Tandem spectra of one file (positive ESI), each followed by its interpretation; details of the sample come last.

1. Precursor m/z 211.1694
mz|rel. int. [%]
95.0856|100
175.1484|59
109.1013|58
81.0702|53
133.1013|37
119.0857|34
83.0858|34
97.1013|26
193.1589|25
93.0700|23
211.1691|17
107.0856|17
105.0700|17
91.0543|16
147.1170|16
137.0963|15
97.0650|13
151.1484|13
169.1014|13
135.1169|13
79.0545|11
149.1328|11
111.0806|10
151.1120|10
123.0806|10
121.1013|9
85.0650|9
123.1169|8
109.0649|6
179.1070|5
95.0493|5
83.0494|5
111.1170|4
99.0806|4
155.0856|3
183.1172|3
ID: Level 3: related to the [M+H-H2O]+ ion of 3-hydroxylauric acid, CCCCCCCCCC(O)CC(=O)O, with +C (+12.0000 Da). Ion formula C13H23O2+. The link is tentative. It comes off at 565 s.
Assigned peaks: 211.1691 = C13H23O2+ precursor; 193.1589 = C13H21O+ (H2O lost); 175.1484 = C13H19+ (2 H2O lost); 151.1484 = C11H19+ (C2H4O2 lost); 151.1120 = C10H15O+ (C3H8O lost); 149.1328 = C11H17+ (C2H6O2 lost); 147.1170 = C11H15+ (C2H8O2 lost); 137.0963 = C9H13O+ (C4H10O lost); 135.1169 = C10H15+ (C3H8O2 lost); 133.1013 = C10H13+ (C3H10O2 lost); 123.1169 = C9H15+ (C4H8O2 lost); 123.0806 = C8H11O+ (C5H12O lost); 121.1013 = C9H13+ (C4H10O2 lost); 111.1170 = C8H15+; 111.0806 = C7H11O+; 109.1013 = C8H13+; 109.0649 = C7H9O+; 107.0856 = C8H11+; 105.0700 = C8H9+; 99.0806 = C6H11O+; 97.1013 = C7H13+; 97.0650 = C6H9O+; 95.0856 = C7H11+; 95.0493 = C6H7O+; 93.0700 = C7H9+; 91.0543 = C7H7+; 85.0650 = C5H9O+; 83.0858 = C6H11+; 83.0494 = C5H7O+; 81.0702 = C6H9+; 79.0545 = C6H7+

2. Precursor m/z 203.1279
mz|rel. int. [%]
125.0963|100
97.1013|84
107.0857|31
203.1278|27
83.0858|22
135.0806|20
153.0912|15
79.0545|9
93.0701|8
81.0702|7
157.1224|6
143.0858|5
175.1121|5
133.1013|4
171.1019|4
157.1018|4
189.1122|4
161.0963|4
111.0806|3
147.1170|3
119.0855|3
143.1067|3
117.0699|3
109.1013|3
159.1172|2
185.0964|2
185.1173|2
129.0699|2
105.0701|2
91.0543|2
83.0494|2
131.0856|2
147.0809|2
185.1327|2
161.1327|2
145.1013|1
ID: Composition C10H19O4+; not identified further. May be an in-source fragment. Confidence 1.00. It comes off at 563 s.
Assigned peaks: 203.1278 = C10H19O4+ precursor; 157.1224 = C9H17O2+ (CH2O2 lost); 153.0912 = C9H13O2+ (CH6O2 lost); 135.0806 = C9H11O+ (CH8O3 lost); 125.0963 = C8H13O+ (C2H6O3 lost); 107.0857 = C8H11+ (C2H8O4 lost); 97.1013 = C7H13+; 93.0701 = C7H9+; 83.0858 = C6H11+; 81.0702 = C6H9+; 79.0545 = C6H7+

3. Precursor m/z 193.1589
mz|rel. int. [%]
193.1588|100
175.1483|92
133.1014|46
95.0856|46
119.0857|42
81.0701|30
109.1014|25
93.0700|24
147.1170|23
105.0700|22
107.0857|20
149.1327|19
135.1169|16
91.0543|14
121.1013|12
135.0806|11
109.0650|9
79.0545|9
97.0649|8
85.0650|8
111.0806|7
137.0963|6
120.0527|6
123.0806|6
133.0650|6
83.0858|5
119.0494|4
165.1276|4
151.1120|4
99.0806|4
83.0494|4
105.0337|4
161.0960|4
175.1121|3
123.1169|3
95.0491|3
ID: Composition C13H21O+; not identified further. May be an in-source fragment. Confidence 1.00. It comes off at 564 s.
Assigned peaks: 193.1588 = C13H21O+ precursor; 175.1483 = C13H19+ (H2O lost); 165.1276 = C11H17O+ (C2H4 lost); 151.1120 = C10H15O+ (C3H6 lost); 149.1327 = C11H17+ (C2H4O lost); 147.1170 = C11H15+ (C2H6O lost); 137.0963 = C9H13O+ (C4H8 lost); 135.1169 = C10H15+ (C3H6O lost); 135.0806 = C9H11O+ (C4H10 lost); 133.1014 = C10H13+ (C3H8O lost); 123.0806 = C8H11O+ (C5H10 lost); 121.1013 = C9H13+ (C4H8O lost); 119.0857 = C9H11+ (C4H10O lost); 111.0806 = C7H11O+ (C6H10 lost); 109.1014 = C8H13+ (C5H8O lost); 109.0650 = C7H9O+ (C6H12 lost); 107.0857 = C8H11+ (C5H10O lost); 105.0700 = C8H9+ (C5H12O lost); 99.0806 = C6H11O+ (C7H10 lost); 97.0649 = C6H9O+ (C7H12 lost); 95.0856 = C7H11+ (C6H10O lost); 93.0700 = C7H9+; 91.0543 = C7H7+; 85.0650 = C5H9O+; 83.0858 = C6H11+; 83.0494 = C5H7O+; 81.0701 = C6H9+; 79.0545 = C6H7+

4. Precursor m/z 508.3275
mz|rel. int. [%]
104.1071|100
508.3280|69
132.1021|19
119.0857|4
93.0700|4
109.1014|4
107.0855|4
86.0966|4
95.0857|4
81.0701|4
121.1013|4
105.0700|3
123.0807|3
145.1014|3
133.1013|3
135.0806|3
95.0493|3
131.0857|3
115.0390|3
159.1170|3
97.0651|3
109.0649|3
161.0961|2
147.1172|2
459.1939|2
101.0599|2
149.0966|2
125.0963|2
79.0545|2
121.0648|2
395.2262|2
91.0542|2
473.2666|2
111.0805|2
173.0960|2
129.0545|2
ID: Composition C28H46NO7+; not identified further. Confidence 0.93. It comes off at 569 s.
Assigned peaks: 508.3280 = C28H46NO7+ precursor; 132.1021 = C6H14NO2+; 119.0857 = C9H11+; 104.1071 = C5H14NO+; 93.0700 = C7H9+

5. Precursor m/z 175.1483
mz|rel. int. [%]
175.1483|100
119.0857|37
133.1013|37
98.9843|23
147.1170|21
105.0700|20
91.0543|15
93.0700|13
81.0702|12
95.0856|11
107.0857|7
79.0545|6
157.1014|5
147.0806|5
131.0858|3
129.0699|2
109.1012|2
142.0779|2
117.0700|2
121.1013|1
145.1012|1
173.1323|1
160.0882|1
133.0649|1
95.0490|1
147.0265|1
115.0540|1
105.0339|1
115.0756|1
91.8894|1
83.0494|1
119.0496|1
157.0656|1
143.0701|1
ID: Composition C13H19+; not identified further. Confidence 0.98. It comes off at 565 s.
Assigned peaks: 175.1483 = C13H19+ precursor; 147.1170 = C11H15+ (C2H4 lost); 133.1013 = C10H13+ (C3H6 lost); 131.0858 = C10H11+ (C3H8 lost); 121.1013 = C9H13+ (C4H6 lost); 119.0857 = C9H11+ (C4H8 lost); 117.0700 = C9H9+ (C4H10 lost); 109.1012 = C8H13+ (C5H6 lost); 107.0857 = C8H11+ (C5H8 lost); 105.0700 = C8H9+ (C5H10 lost); 95.0856 = C7H11+ (C6H8 lost); 93.0700 = C7H9+ (C6H10 lost); 91.0543 = C7H7+ (C6H12 lost); 81.0702 = C6H9+ (C7H10 lost); 79.0545 = C6H7+ (C7H12 lost)
Candidates for C13H20O [M+H-H2O]+, with the chance of each: Ionone, CC(=O)C=CC1C(C)=CCCC1(C)C (10%); 2,4,7-Tridecatrienal, CCCCCC=CCC=CC=CC=O (6%); CCC=CC=CC=CC=CC(O)CC (in silico) (4%); 6-prop-1-en-2-yl-2,3,4,4a,5,6,7,8-octahydronaphthalen-2-ol, C=C(C)C1CCC2=CC(O)CCC2C1 (4%); C=CC=CCC(O)C=CC=CCCC (in silico) (3%); none of these (73%)

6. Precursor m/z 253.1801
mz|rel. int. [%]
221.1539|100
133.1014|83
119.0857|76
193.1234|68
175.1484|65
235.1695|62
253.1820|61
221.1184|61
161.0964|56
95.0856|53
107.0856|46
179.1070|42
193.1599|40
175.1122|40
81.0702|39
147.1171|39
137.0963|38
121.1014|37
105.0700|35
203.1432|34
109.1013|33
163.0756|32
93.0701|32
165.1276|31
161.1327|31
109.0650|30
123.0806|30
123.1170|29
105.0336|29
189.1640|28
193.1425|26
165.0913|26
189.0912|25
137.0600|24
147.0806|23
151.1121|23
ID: Unassigned. It comes off at 572 s.

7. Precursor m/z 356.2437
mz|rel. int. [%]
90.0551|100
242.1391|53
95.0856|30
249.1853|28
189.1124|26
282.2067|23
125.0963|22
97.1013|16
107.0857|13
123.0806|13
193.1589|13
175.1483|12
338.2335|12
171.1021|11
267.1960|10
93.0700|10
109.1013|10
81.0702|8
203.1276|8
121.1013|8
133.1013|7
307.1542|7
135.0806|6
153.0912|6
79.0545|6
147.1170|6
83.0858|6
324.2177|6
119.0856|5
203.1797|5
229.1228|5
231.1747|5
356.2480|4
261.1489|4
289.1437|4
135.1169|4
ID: Ion C19H34NO5+, likely [M+H]+ of C19H33NO5; structure open. Likely class: Carboxylic acids and derivatives. Confidence 0.91. It comes off at 566 s.
Assigned peaks: 338.2335 = C19H32NO4+ (H2O lost); 324.2177 = C18H30NO4+ (CH4O lost); 282.2067 = C16H28NO3+ (C3H6O2 lost); 267.1960 = C16H27O3+ (C3H7NO2 lost); 261.1489 = C16H21O3+ (C3H13NO2 lost); 249.1853 = C16H25O2+; 242.1391 = C12H20NO4+; 231.1747 = C16H23O+; 203.1797 = C15H23+; 203.1276 = C10H19O4+; 193.1589 = C13H21O+; 189.1124 = C9H17O4+; 175.1483 = C13H19+; 171.1021 = C9H15O3+; 153.0912 = C9H13O2+; 147.1170 = C11H15+; 135.0806 = C9H11O+; 133.1013 = C10H13+; 125.0963 = C8H13O+; 123.0806 = C8H11O+; 121.1013 = C9H13+; 119.0856 = C9H11+; 109.1013 = C8H13+; 107.0857 = C8H11+; 97.1013 = C7H13+; 95.0856 = C7H11+; 93.0700 = C7H9+; 90.0551 = C3H8NO2+; 83.0858 = C6H11+; 81.0702 = C6H9+; 79.0545 = C6H7+

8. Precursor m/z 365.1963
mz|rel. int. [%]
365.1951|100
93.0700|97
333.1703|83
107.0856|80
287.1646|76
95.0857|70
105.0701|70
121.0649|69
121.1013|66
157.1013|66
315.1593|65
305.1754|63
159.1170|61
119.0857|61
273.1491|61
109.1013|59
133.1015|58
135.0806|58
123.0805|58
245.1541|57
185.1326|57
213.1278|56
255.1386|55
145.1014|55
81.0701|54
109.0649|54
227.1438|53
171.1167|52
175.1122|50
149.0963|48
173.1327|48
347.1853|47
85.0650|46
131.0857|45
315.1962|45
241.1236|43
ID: Formula only (level 4): ion C20H29O6+; adduct uncertain. It comes off at 570 s.
Assigned peaks: 365.1951 = C20H29O6+ precursor; 347.1853 = C20H27O5+ (H2O lost); 333.1703 = C19H25O5+ (CH4O lost); 315.1593 = C19H23O4+ (CH6O2 lost); 305.1754 = C18H25O4+ (C2H4O2 lost); 287.1646 = C18H23O3+ (C2H6O3 lost); 273.1491 = C17H21O3+ (C3H8O3 lost); 255.1386 = C17H19O2+; 245.1541 = C16H21O2+; 227.1438 = C16H19O+; 213.1278 = C15H17O+; 185.1326 = C14H17+; 175.1122 = C12H15O+; 173.1327 = C13H17+; 171.1167 = C13H15+; 159.1170 = C12H15+; 157.1013 = C12H13+; 149.0963 = C10H13O+; 145.1014 = C11H13+; 135.0806 = C9H11O+; 133.1015 = C10H13+; 131.0857 = C10H11+; 123.0805 = C8H11O+; 121.1013 = C9H13+; 121.0649 = C8H9O+; 119.0857 = C9H11+; 109.1013 = C8H13+; 109.0649 = C7H9O+; 107.0856 = C8H11+; 105.0701 = C8H9+; 95.0857 = C7H11+; 93.0700 = C7H9+; 85.0650 = C5H9O+; 81.0701 = C6H9+

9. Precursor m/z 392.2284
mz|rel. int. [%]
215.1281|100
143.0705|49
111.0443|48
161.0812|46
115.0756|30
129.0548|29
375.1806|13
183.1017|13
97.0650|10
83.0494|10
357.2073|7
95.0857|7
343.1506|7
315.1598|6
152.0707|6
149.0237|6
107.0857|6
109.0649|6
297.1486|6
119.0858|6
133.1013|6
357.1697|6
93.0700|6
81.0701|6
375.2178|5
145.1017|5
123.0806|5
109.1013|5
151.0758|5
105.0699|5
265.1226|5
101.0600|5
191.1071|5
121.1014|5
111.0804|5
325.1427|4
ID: Ion C18H34NO8+, likely [M+NH4]+ of C18H30O8; structure open. Confidence 0.98. It comes off at 573 s.
Assigned peaks: 215.1281 = C11H19O4+; 191.1071 = C12H15O2+; 183.1017 = C10H15O3+; 161.0812 = C7H13O4+; 152.0707 = C8H10NO2+; 151.0758 = C9H11O2+; 149.0237 = C8H5O3+; 145.1017 = C11H13+; 143.0705 = C7H11O3+; 133.1013 = C10H13+; 129.0548 = C6H9O3+; 123.0806 = C8H11O+; 121.1014 = C9H13+; 119.0858 = C9H11+; 115.0756 = C6H11O2+; 111.0804 = C7H11O+; 111.0443 = C6H7O2+; 109.1013 = C8H13+; 109.0649 = C7H9O+; 107.0857 = C8H11+; 105.0699 = C8H9+; 101.0600 = C5H9O2+; 97.0650 = C6H9O+; 95.0857 = C7H11+; 93.0700 = C7H9+; 83.0494 = C5H7O+; 81.0701 = C6H9+

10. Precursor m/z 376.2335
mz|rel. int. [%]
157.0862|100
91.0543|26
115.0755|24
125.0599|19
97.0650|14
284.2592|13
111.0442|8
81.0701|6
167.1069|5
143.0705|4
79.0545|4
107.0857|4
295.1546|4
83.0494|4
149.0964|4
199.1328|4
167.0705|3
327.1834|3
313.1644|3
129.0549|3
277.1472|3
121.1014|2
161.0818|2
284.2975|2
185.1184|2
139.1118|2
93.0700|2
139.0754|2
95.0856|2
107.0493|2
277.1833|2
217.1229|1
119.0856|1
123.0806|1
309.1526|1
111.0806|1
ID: Ion C18H34NO7+, likely [M+NH4]+ of C18H30O7; structure open. Confidence 0.97. It comes off at 573 s.
Assigned peaks: 295.1546 = C16H23O5+ (C2H11NO2 lost); 167.1069 = C10H15O2+; 157.0862 = C8H13O3+; 143.0705 = C7H11O3+; 125.0599 = C7H9O2+; 115.0755 = C6H11O2+; 111.0442 = C6H7O2+; 107.0857 = C8H11+; 97.0650 = C6H9O+; 91.0543 = C7H7+; 83.0494 = C5H7O+; 81.0701 = C6H9+; 79.0545 = C6H7+

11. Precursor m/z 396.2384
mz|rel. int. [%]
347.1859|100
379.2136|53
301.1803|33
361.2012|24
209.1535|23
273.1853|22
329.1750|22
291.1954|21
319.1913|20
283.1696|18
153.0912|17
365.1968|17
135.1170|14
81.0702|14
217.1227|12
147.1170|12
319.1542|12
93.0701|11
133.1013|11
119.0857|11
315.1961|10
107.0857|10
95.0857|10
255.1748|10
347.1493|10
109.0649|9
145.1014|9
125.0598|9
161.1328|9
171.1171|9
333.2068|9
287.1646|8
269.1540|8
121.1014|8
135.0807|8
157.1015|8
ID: Ion C21H34NO6+, likely [M+NH4]+ of C21H30O6; structure open. Confidence 0.97. It comes off at 565 s.
Assigned peaks: 365.1968 = C20H29O6+ (CH5N lost); 361.2012 = C21H29O5+ (H2O + NH3 lost); 347.1859 = C20H27O5+ (CH7NO lost); 333.2068 = C20H29O4+ (CH5NO2 lost); 329.1750 = C20H25O4+ (CH9NO2 lost); 319.1913 = C19H27O4+ (C2H7NO2 lost); 319.1542 = C18H23O5+ (C3H11NO lost); 315.1961 = C20H27O3+ (CH7NO3 lost); 301.1803 = C19H25O3+ (C2H9NO3 lost); 291.1954 = C18H27O3+; 287.1646 = C18H23O3+; 283.1696 = C19H23O2+; 273.1853 = C18H25O2+; 269.1540 = C18H21O2+; 255.1748 = C18H23O+; 217.1227 = C14H17O2+; 209.1535 = C13H21O2+; 171.1171 = C13H15+; 161.1328 = C12H17+; 157.1015 = C12H13+; 153.0912 = C9H13O2+; 147.1170 = C11H15+; 145.1014 = C11H13+; 135.1170 = C10H15+; 135.0807 = C9H11O+; 133.1013 = C10H13+; 125.0598 = C7H9O2+; 121.1014 = C9H13+; 119.0857 = C9H11+; 109.0649 = C7H9O+; 107.0857 = C8H11+; 95.0857 = C7H11+; 93.0701 = C7H9+; 81.0702 = C6H9+

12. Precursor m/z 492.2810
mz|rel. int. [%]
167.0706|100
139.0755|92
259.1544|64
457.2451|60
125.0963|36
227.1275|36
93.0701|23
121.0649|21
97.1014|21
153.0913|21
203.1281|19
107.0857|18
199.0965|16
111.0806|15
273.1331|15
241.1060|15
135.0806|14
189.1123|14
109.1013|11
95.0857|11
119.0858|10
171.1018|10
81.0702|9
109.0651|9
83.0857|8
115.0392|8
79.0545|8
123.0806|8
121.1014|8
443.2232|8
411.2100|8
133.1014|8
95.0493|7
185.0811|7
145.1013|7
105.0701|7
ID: Ion C23H42NO10+, likely [M+NH4]+ of C23H38O10; structure open. Confidence 0.99. It comes off at 564 s.
Assigned peaks: 457.2451 = C23H37O9+ (H2O + NH3 lost); 273.1331 = C13H21O6+; 259.1544 = C13H23O5+; 227.1275 = C12H19O4+; 203.1281 = C10H19O4+; 199.0965 = C10H15O4+; 189.1123 = C9H17O4+; 185.0811 = C9H13O4+; 171.1018 = C9H15O3+; 167.0706 = C9H11O3+; 153.0913 = C9H13O2+; 145.1013 = C11H13+; 139.0755 = C8H11O2+; 135.0806 = C9H11O+; 133.1014 = C10H13+; 125.0963 = C8H13O+; 123.0806 = C8H11O+; 121.1014 = C9H13+; 121.0649 = C8H9O+; 119.0858 = C9H11+; 115.0392 = C5H7O3+; 111.0806 = C7H11O+; 109.1013 = C8H13+; 109.0651 = C7H9O+; 107.0857 = C8H11+; 105.0701 = C8H9+; 97.1014 = C7H13+; 95.0857 = C7H11+; 95.0493 = C6H7O+; 93.0701 = C7H9+; 83.0857 = C6H11+; 81.0702 = C6H9+; 79.0545 = C6H7+

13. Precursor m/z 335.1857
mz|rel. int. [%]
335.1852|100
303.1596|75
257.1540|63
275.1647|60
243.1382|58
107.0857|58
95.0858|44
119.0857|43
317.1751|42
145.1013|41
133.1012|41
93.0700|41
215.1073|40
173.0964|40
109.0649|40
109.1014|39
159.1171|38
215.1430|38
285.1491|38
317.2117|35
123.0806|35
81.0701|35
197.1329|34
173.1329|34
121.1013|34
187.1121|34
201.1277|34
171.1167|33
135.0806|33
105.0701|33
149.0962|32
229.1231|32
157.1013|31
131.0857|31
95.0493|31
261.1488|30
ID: Composition C19H27O5+; not identified further. Confidence 1.00. It comes off at 569 s.
Assigned peaks: 335.1852 = C19H27O5+ precursor; 317.1751 = C19H25O4+ (H2O lost); 303.1596 = C18H23O4+ (CH4O lost); 285.1491 = C18H21O3+ (CH6O2 lost); 275.1647 = C17H23O3+ (C2H4O2 lost); 261.1488 = C16H21O3+ (C3H6O2 lost); 257.1540 = C17H21O2+ (C2H6O3 lost); 243.1382 = C16H19O2+ (C3H8O3 lost); 229.1231 = C15H17O2+; 215.1430 = C15H19O+; 215.1073 = C14H15O2+; 201.1277 = C14H17O+; 197.1329 = C15H17+; 187.1121 = C13H15O+; 173.1329 = C13H17+; 173.0964 = C12H13O+; 171.1167 = C13H15+; 159.1171 = C12H15+; 157.1013 = C12H13+; 149.0962 = C10H13O+; 145.1013 = C11H13+; 135.0806 = C9H11O+; 133.1012 = C10H13+; 131.0857 = C10H11+; 123.0806 = C8H11O+; 121.1013 = C9H13+; 119.0857 = C9H11+; 109.1014 = C8H13+; 109.0649 = C7H9O+; 107.0857 = C8H11+; 105.0701 = C8H9+; 95.0858 = C7H11+; 95.0493 = C6H7O+; 93.0700 = C7H9+; 81.0701 = C6H9+

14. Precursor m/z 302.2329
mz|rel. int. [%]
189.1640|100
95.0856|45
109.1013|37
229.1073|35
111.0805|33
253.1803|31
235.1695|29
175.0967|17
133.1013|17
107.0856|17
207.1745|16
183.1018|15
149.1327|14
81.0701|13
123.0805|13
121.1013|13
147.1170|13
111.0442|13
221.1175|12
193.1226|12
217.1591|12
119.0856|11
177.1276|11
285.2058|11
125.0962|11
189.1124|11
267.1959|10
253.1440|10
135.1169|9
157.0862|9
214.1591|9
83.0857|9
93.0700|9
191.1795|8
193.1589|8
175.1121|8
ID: Ion C16H32NO4+, likely [M+NH4]+ of C16H28O4; structure open. Confidence 0.99. It comes off at 567 s.
Assigned peaks: 285.2058 = C16H29O4+ (NH3 lost); 267.1959 = C16H27O3+ (H2O + NH3 lost); 253.1803 = C15H25O3+ (CH7NO lost); 235.1695 = C15H23O2+ (CH9NO2 lost); 217.1591 = C15H21O+ (CH11NO3 lost); 214.1591 = C15H20N+ (CH12O4 lost); 207.1745 = C14H23O+ (C2H9NO3 lost); 193.1589 = C13H21O+; 191.1795 = C14H23+; 189.1640 = C14H21+; 189.1124 = C9H17O4+; 175.0967 = C8H15O4+; 157.0862 = C8H13O3+; 149.1327 = C11H17+; 147.1170 = C11H15+; 135.1169 = C10H15+; 133.1013 = C10H13+; 125.0962 = C8H13O+; 123.0805 = C8H11O+; 121.1013 = C9H13+; 119.0856 = C9H11+; 111.0805 = C7H11O+; 111.0442 = C6H7O2+; 109.1013 = C8H13+; 107.0856 = C8H11+; 95.0856 = C7H11+; 93.0700 = C7H9+; 83.0857 = C6H11+; 81.0701 = C6H9+

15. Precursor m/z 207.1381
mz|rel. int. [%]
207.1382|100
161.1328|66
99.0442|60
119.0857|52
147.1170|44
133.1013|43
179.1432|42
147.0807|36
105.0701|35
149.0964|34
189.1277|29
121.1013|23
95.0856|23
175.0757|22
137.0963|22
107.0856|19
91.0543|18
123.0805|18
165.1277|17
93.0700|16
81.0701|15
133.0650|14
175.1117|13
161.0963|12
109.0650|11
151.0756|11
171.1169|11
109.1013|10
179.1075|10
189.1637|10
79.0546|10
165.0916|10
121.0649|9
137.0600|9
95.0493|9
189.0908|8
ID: Composition C13H19O2+; not identified further. Confidence 1.00. It comes off at 563 s.
Assigned peaks: 207.1382 = C13H19O2+ precursor; 189.1277 = C13H17O+ (H2O lost); 179.1432 = C12H19O+ (CO lost); 179.1075 = C11H15O2+ (C2H4 lost); 175.1117 = C12H15O+ (CH4O lost); 171.1169 = C13H15+ (2 H2O lost); 165.1277 = C11H17O+ (C2H2O lost); 165.0916 = C10H13O2+ (C3H6 lost); 161.1328 = C12H17+ (CH2O2 lost); 161.0963 = C11H13O+ (C2H6O lost); 151.0756 = C9H11O2+ (C4H8 lost); 149.0964 = C10H13O+ (C3H6O lost); 147.1170 = C11H15+ (C2H4O2 lost); 147.0807 = C10H11O+ (C3H8O lost); 137.0963 = C9H13O+ (C4H6O lost); 137.0600 = C8H9O2+ (C5H10 lost); 133.1013 = C10H13+ (C3H6O2 lost); 133.0650 = C9H9O+ (C4H10O lost); 123.0805 = C8H11O+ (C5H8O lost); 121.1013 = C9H13+ (C4H6O2 lost); 121.0649 = C8H9O+ (C5H10O lost); 119.0857 = C9H11+ (C4H8O2 lost); 109.1013 = C8H13+ (C5H6O2 lost); 109.0650 = C7H9O+ (C6H10O lost); 107.0856 = C8H11+; 105.0701 = C8H9+; 99.0442 = C5H7O2+; 95.0856 = C7H11+; 95.0493 = C6H7O+; 93.0700 = C7H9+; 91.0543 = C7H7+; 81.0701 = C6H9+; 79.0546 = C6H7+

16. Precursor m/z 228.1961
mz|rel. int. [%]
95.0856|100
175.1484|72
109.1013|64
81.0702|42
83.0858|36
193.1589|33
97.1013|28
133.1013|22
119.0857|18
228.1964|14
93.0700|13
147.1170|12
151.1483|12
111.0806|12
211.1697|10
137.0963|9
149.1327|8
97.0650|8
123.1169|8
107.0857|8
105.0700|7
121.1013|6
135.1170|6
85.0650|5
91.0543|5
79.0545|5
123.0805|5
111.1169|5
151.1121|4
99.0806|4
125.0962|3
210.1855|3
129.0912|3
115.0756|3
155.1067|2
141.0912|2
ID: Composition C13H26NO2+; not identified further. Likely class: Fatty Acyls. Confidence 1.00. It comes off at 570 s.
Assigned peaks: 228.1964 = C13H26NO2+ precursor; 211.1697 = C13H23O2+ (NH3 lost); 193.1589 = C13H21O+ (H2O + NH3 lost); 175.1484 = C13H19+ (2 H2O + NH3 lost); 151.1483 = C11H19+ (C2H7NO2 lost); 149.1327 = C11H17+ (C2H9NO2 lost); 147.1170 = C11H15+ (C2H11NO2 lost); 135.1170 = C10H15+ (C3H11NO2 lost); 133.1013 = C10H13+ (C3H13NO2 lost); 123.1169 = C9H15+; 123.0805 = C8H11O+; 121.1013 = C9H13+; 119.0857 = C9H11+; 111.1169 = C8H15+; 111.0806 = C7H11O+; 109.1013 = C8H13+; 107.0857 = C8H11+; 105.0700 = C8H9+; 97.1013 = C7H13+; 97.0650 = C6H9O+; 95.0856 = C7H11+; 93.0700 = C7H9+; 91.0543 = C7H7+; 85.0650 = C5H9O+; 83.0858 = C6H11+; 81.0702 = C6H9+; 79.0545 = C6H7+

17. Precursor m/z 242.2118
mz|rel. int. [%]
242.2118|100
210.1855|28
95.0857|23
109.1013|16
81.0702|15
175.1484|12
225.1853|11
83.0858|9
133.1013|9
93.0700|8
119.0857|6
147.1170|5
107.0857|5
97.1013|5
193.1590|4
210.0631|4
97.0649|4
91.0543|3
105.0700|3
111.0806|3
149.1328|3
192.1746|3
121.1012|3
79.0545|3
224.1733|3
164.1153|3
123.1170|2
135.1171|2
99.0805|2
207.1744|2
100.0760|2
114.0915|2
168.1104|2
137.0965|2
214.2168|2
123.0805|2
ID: Composition C14H28NO2+; not identified further. Confidence 1.00. It comes off at 565 s.
Assigned peaks: 242.2118 = C14H28NO2+ precursor; 225.1853 = C14H25O2+ (NH3 lost); 214.2168 = C13H28NO+ (CO lost); 210.1855 = C13H24NO+ (CH4O lost); 207.1744 = C14H23O+ (H2O + NH3 lost); 193.1590 = C13H21O+ (CH7NO lost); 192.1746 = C13H22N+ (CH6O2 lost); 175.1484 = C13H19+ (CH9NO2 lost); 149.1328 = C11H17+ (C3H11NO2 lost); 147.1170 = C11H15+ (C3H13NO2 lost); 133.1013 = C10H13+; 123.1170 = C9H15+; 123.0805 = C8H11O+; 121.1012 = C9H13+; 119.0857 = C9H11+; 114.0915 = C6H12NO+; 111.0806 = C7H11O+; 109.1013 = C8H13+; 107.0857 = C8H11+; 105.0700 = C8H9+; 100.0760 = C5H10NO+; 99.0805 = C6H11O+; 97.1013 = C7H13+; 97.0649 = C6H9O+; 95.0857 = C7H11+; 93.0700 = C7H9+; 91.0543 = C7H7+; 83.0858 = C6H11+; 81.0702 = C6H9+; 79.0545 = C6H7+

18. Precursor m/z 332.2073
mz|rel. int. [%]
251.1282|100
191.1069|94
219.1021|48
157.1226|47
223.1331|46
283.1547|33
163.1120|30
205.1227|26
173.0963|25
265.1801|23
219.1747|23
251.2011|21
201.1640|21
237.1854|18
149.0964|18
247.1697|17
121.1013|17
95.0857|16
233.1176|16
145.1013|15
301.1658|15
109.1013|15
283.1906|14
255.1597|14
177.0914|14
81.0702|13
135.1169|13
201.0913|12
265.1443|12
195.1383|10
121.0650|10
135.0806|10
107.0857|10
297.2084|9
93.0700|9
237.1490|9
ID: Ion C16H30NO6+, likely [M+NH4]+ of C16H26O6; structure open. Confidence 0.98. It comes off at 571 s.
Assigned peaks: 301.1658 = C15H25O6+ (CH5N lost); 283.1547 = C15H23O5+ (CH7NO lost); 265.1443 = C15H21O4+ (CH9NO2 lost); 255.1597 = C14H23O4+ (C2H7NO2 lost); 251.1282 = C14H19O4+ (C2H11NO2 lost); 237.1854 = C15H25O2+ (CH5NO4 lost); 237.1490 = C14H21O3+ (C2H9NO3 lost); 233.1176 = C14H17O3+ (C2H13NO3 lost); 223.1331 = C13H19O3+; 219.1747 = C15H23O+; 219.1021 = C13H15O3+; 205.1227 = C13H17O2+; 201.1640 = C15H21+; 201.0913 = C13H13O2+; 195.1383 = C12H19O2+; 177.0914 = C11H13O2+; 173.0963 = C12H13O+; 163.1120 = C11H15O+; 157.1226 = C9H17O2+; 149.0964 = C10H13O+; 145.1013 = C11H13+; 135.1169 = C10H15+; 135.0806 = C9H11O+; 121.1013 = C9H13+; 121.0650 = C8H9O+; 109.1013 = C8H13+; 107.0857 = C8H11+; 95.0857 = C7H11+; 93.0700 = C7H9+; 81.0702 = C6H9+

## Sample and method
Mass spectrometer: Q Exactive
Study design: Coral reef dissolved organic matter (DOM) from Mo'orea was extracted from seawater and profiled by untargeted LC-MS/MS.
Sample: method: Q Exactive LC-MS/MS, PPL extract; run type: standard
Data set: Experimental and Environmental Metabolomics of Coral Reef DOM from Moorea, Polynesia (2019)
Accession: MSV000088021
